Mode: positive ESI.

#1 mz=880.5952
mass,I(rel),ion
603.5342,100,C39H71O4+
880.5858,15,C45H87NO13P+ (precursor)
863.5630,14,C45H84O13P+ (NH3 lost)
Assignment: Likely formula C45H83O13P ([M+NH4]+, ion C45H87NO13P+). Eluted at 5.8 min.

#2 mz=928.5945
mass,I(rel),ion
651.5335,100,
870.5980,11,
911.5634,11,C49H84O13P+ (NH3 lost)
603.5315,9,C39H71O4+
Assignment: Level 3: PI 40:6 | C49H83O13P | [M+NH4]+. Eluted at 5.9 min.

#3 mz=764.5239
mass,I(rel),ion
623.5028,100,C41H67O4+
706.5376,75,
184.0729,22,C5H15NO4P+
337.2747,6,C21H37O3+
339.2884,2,
Assignment: Composition C43H75NO8P+; not identified further. Class: Glycerophospholipids. Eluted at 6.1 min.

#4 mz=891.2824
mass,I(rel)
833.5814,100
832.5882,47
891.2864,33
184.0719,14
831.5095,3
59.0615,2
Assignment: Unknown. Eluted at 6.3 min.

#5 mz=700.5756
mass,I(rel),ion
682.5590,100,C40H76NO7+ (H2O lost)
683.4783,63,
520.5093,49,C34H66NO2+
264.2674,48,C18H34N+
700.5726,37,C40H78NO8+ (precursor)
502.5008,12,C34H64NO+
119.0850,7,C9H11+
538.5137,6,
490.5013,5,C33H64NO+
504.5205,5,
120.0889,5,
282.2788,4,
252.2654,2,
Assignment: HexCer 18:1;O2/16:0, C40H77NO8, [M+H]+; hexosylceramide by its class-specific fragments. Eluted at 6.3 min.

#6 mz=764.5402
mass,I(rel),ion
623.5024,100,C34H72O7P+
764.5341,75,
579.5341,71,C37H71O4+
184.0730,10,
Assignment: phosphatidylserine; PS 34:0; C40H78NO10P; [M+H]+. Eluted at 6.3 min.

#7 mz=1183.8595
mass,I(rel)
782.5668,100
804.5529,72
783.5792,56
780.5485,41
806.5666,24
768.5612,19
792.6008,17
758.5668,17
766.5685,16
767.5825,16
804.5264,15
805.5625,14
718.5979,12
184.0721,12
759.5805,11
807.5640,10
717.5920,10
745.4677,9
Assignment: Unassigned. Eluted at 6.3 min.

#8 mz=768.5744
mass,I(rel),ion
579.5341,100,C37H71O4+
759.5720,16,
760.5748,14,
768.5781,14,C40H83NO10P+ (precursor)
184.0733,8,
758.5701,7,
751.5474,7,C40H80O10P+ (NH3 lost)
761.5765,6,
Assignment: [M+NH4]+ of PG 34:0, C40H79O10P (rule-based lipid annotation). Eluted at 6.4 min.

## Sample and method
Organism: Homo sapiens
Material: fasted plasma
Clinical group: healthy control
Method: positive mode QTOF
Dataset: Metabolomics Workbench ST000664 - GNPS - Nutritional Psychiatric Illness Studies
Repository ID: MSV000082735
